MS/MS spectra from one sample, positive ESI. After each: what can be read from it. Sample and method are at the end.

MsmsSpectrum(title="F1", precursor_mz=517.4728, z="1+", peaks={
    81.0696: (6, "C6H9+"),
    123.1165: (76, "C9H15+"),
    378.3367: 10,
    444.3829: (100, "C29H50NO2+ (C4H11N lost)"),
    517.4719: (50, "C33H61N2O2+ precursor")
})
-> Formula only (level 4): C33H60N2O2, [M+H]+. Eluted at 16.2 min.

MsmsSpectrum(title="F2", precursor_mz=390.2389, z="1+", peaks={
    288.1705: (36, "C16H22N3O2+ (C5H10O2 lost)"),
    306.1807: (10, "C16H24N3O3+ (C5H8O lost)"),
    316.1652: (8, "C17H22N3O3+ (C4H10O lost)"),
    372.2279: (100, "C21H30N3O3+ (H2O lost)"),
    390.2384: (78, "C21H32N3O4+ precursor")
})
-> Ion C21H32N3O4+, likely [M+H]+ of C21H31N3O4; structure open. Confidence 0.95. Eluted at 15.6 min.
Ranked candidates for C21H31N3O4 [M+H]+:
CC(C)(C)C(=O)Nc1cc(NC(=O)C(C)(C)C)c2c(c1O)C(C)(C)CC(=O)N2 (in silico), p=10%
other, p=90%

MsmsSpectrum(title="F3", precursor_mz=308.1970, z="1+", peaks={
    102.0908: (13, "C5H12NO+"),
    123.0549: (14, "C6H7N2O+ (C10H19NO2 lost)"),
    151.0502: (4, "C7H7N2O2+ (C9H19NO lost)"),
    207.1125: (60, "C11H15N2O2+ (C5H11NO lost)"),
    224.1391: (100, "C11H18N3O2+ (C5H8O lost)"),
    234.1232: (10, "C12H16N3O2+ (C4H10O lost)"),
    290.1853: (6, "C16H24N3O2+ (H2O lost)"),
    308.1974: (6, "C16H26N3O3+ precursor")
})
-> The ion is C16H26N3O3+. Confidence 1.00. Eluted at 15.3 min.

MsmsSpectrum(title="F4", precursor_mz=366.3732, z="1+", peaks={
    83.0846: (4, "C6H11+"),
    95.0853: (4, "C7H11+"),
    97.1010: (4, "C7H13+"),
    109.1006: (4, "C8H13+"),
    284.2945: (100, "C18H38NO+ (C6H10 lost)"),
    366.3731: (12, "C24H48NO+ precursor")
})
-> The ion is C24H48NO+. Confidence 0.93. Eluted at 15.4 min.
Ranked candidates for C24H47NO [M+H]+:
N-cyclohexyloctadecanamide, CCCCCCCCCCCCCCCCCC(=O)NC1CCCCC1, p=10%
N-(3-ethylcyclobutyl)octadecanamide, CCCCCCCCCCCCCCCCCC(=O)NC1CC(CC)C1, p=4%
other, p=86%

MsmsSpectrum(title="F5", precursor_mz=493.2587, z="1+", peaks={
    107.0486: (8, "C7H7O+"),
    135.0799: (100, "C9H11O+"),
    173.0957: (11, "C12H13O+"),
    209.1169: (21, "C12H17O3+"),
    325.1794: (6, "C21H25O3+ (C9H12O3 lost)")
})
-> The ion is C30H37O6+. Class: Benzene and substituted derivatives. Confidence 0.99. Eluted at 15.1 min.

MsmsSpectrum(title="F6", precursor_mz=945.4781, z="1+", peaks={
    107.0486: (6, "C7H7O+"),
    135.0800: (100, "C9H11O+"),
    173.0958: (14, "C12H13O+"),
    209.1171: (83, "C12H17O3+"),
    325.1802: 25,
    493.2567: (5, "C30H37O6+")
})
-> The ion is C57H69O12+. Class: Benzene and substituted derivatives. Confidence 0.94. Eluted at 15.4 min.

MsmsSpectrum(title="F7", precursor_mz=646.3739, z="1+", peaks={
    135.0800: (100, "C9H11O+"),
    209.1171: (36, "C12H17O3+"),
    325.1802: 8,
    419.2229: 10
})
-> Ion C39H52NO7+, likely [M+NH4]+ of C39H48O7; structure open. Class: Benzene and substituted derivatives. Confidence 0.95. Eluted at 16.0 min.
Ranked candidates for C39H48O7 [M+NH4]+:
CC(C)OCC(O)COc1ccc(C(C)(C)c2ccc(OCC(O)COc3ccc(C(C)(C)c4ccc(O)cc4)cc3)cc2)cc1 (in silico), p=14%
CC(C)Oc1ccc(C(C)(C)c2ccc(OCC(O)COc3ccc(C(C)(C)c4ccc(OCC(O)CO)cc4)cc3)cc2)cc1 (in silico), p=4%
other, p=82%

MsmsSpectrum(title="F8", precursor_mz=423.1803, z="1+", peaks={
    84.8944: 3,
    173.1514: 4,
    308.0676: (11, "C18H12O5+•"),
    309.0755: (41, "C18H13O5+ (C7H14O lost)"),
    363.1592: 18,
    423.1802: (100, "C25H27O6+ precursor")
})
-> The ion is C25H27O6+. Confidence 0.99. Eluted at 16.0 min.

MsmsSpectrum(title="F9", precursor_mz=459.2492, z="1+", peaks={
    81.0694: (18, "C6H9+"),
    95.0851: (23, "C7H11+"),
    109.1007: (14, "C8H13+"),
    123.1162: (6, "C9H15+"),
    152.0337: (7, "C7H6NO3+"),
    154.0492: (9, "C7H8NO3+"),
    164.0341: (100, "C8H6NO3+"),
    166.0493: (8, "C8H8NO3+"),
    178.0499: (23, "C9H8NO3+"),
    180.0645: (8, "C9H10NO3+"),
    190.0498: (8, "C10H8NO3+"),
    206.0448: (18, "C10H8NO4+"),
    208.0243: (6, "C9H6NO5+"),
    234.0402: 7,
    248.1280: (7, "C14H18NO3+"),
    250.0358: 6,
    356.2232: 16,
    396.2155: (7, "C24H30NO4+ (CH5NO2 lost)")
})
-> Ion C25H35N2O6+, likely [M+H]+ of C25H34N2O6; structure open. Confidence 0.94. Eluted at 15.7 min.

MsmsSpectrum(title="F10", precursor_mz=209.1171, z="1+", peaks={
    95.0488: (11, "C6H7O+ (C6H10O2 lost)"),
    107.0486: (76, "C7H7O+ (C5H10O2 lost)"),
    117.9589: 33,
    118.9668: 23,
    135.0799: (100, "C9H11O+ (C3H6O2 lost)"),
    135.9694: 11
})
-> Ion C12H17O3+, likely [M+H]+ of C12H16O3; structure open. Confidence 0.94. Eluted at 15.4 min.

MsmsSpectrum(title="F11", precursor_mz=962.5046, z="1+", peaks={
    107.0487: (7, "C7H7O+"),
    135.0800: (100, "C9H11O+"),
    173.0957: (14, "C12H13O+"),
    209.1171: (92, "C12H17O3+"),
    325.1803: 35,
    493.2615: (9, "C23H41O11+")
})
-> The ion is C57H72NO12+. This ion alone may not settle the call. Confidence 0.91. Eluted at 15.4 min.

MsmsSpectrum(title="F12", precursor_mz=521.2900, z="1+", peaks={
    107.0487: (6, "C7H7O+"),
    135.0801: (100, "C9H11O+"),
    173.0958: (14, "C12H13O+"),
    191.1065: (5, "C12H15O2+"),
    237.1484: (10, "C14H21O3+"),
    325.1800: 10
})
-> Best ion formula, uncertain: C32H41O6+. Confidence 0.51. Eluted at 15.7 min.

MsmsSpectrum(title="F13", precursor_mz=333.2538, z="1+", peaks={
    166.1226: (7, "C10H16NO+ (C10H17NO lost)"),
    193.1337: (4, "C11H17N2O+ (C9H16O lost)"),
    194.1173: (3, "C11H16NO2+ (C9H17N lost)"),
    203.1186: 3,
    232.1699: 2,
    249.1962: (17, "C15H25N2O+ (C5H8O lost)"),
    250.1801: (20, "C15H24NO2+ (C5H9N lost)"),
    259.1805: (36, "C16H23N2O+ (C4H10O lost)"),
    277.1909: (27, "C16H25N2O2+ (C4H8 lost)"),
    315.2408: 3,
    333.2537: (100, "C20H33N2O2+ precursor")
})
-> Ion C20H33N2O2+, likely [M+H]+ of C20H32N2O2; structure open. Confidence 0.99. Eluted at 15.4 min.
Ranked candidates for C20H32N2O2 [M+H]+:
CC(C)(C)C(=O)Nc1cc(NC(=O)C(C)(C)C)cc(C(C)(C)C)c1 (in silico), p=20%
other, p=80%

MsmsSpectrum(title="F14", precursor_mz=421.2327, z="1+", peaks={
    146.9813: (100, "C2H5NaO4P+"),
    203.0441: (20, "C6H13NaO4P+"),
    221.0548: (59, "C6H15NaO5P+"),
    273.1617: 5,
    301.9261: 5,
    321.1437: 72,
    351.4091: 5,
    376.2593: 34,
    421.2331: (42, "C18H39NaO7P+ precursor")
})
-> Ion C18H39NaO7P+, likely [M+Na]+ of C18H39O7P; structure open. Class: Organic phosphoric acids and derivatives. Confidence 0.98. Eluted at 16.1 min.
Ranked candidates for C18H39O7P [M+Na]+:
Tri(butoxyethyl)phosphate, CCCCOCCOP(=O)(OCCOCCCC)OCCOCCCC, p=17%
other, p=83%

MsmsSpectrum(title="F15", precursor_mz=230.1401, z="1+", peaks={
    82.0648: (9, "C5H8N+ (C7H8N4 lost)"),
    107.0599: (14, "C6H7N2+ (C6H9N3 lost)"),
    124.0864: (50, "C6H10N3+ (C6H6N2 lost)"),
    148.0742: (5, "C7H8N4+•"),
    148.0863: (33, "C8H10N3+ (C4H6N2 lost)"),
    149.0818: (13, "C7H9N4+ (C5H7N lost)"),
    171.0891: 5,
    189.1120: (6, "C10H13N4+ (C2H3N lost)"),
    230.1397: (100, "C12H16N5+ precursor")
})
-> The ion is C12H16N5+. Class: Diazines. Confidence 1.00. Eluted at 16.9 min.

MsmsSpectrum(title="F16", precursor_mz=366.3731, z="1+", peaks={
    83.0851: (6, "C6H11+"),
    106.1016: 4,
    143.0378: 5,
    284.2946: (100, "C18H38NO+ (C6H10 lost)"),
    344.4109: 5,
    366.3711: (11, "C24H48NO+ precursor")
})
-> The ion is C24H48NO+. Confidence 0.98. Eluted at 15.8 min.
Ranked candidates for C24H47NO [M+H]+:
N-cyclohexyloctadecanamide, CCCCCCCCCCCCCCCCCC(=O)NC1CCCCC1, p=12%
other, p=88%

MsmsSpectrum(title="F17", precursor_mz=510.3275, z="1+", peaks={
    81.0694: (5, "C6H9+"),
    83.0855: (4, "C6H11+"),
    85.1005: (6, "C6H13+"),
    95.0848: (9, "C7H11+"),
    109.1004: (8, "C8H13+"),
    123.1164: (6, "C9H15+"),
    225.2208: (27, "C15H29O+"),
    243.2315: (11, "C15H31O2+"),
    299.2580: (100, "C18H35O3+")
})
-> Ion C24H48NO10+, likely [M+NH4]+ of C24H44O10; structure open. Confidence 0.98. Eluted at 15.9 min.
Ranked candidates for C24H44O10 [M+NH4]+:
CCCCCCCCCCCCCCC(=O)OCC(O)COC1OC(C(=O)O)C(O)C(O)C1O (in silico), p=13%
CCCCCCCCCCCCCCC(=O)OCC(CO)OC1OC(C(=O)O)C(O)C(O)C1O (in silico), p=4%
other, p=83%

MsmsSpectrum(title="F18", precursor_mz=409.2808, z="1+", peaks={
    207.1126: (16, "C11H15N2O2+"),
    224.1389: (11, "C11H18N3O2+ (C10H19NO2 lost)"),
    308.1965: (100, "C16H26N3O3+ (C5H11NO lost)"),
    374.2433: (43, "C21H32N3O3+ (H2O + NH3 lost)"),
    392.2540: (5, "C21H34N3O4+ (NH3 lost)")
})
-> Best ion formula, uncertain: C21H37N4O4+. Confidence 0.57. Eluted at 15.3 min.

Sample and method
Organism: Sorghum bicolor
MS platform: Orbitrap Fusion
Strain: accession PI56
Method: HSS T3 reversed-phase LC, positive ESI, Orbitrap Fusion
Material: root
Dataset: Sorghum Root Metabolomics
Tags: Sorghum, root, plant
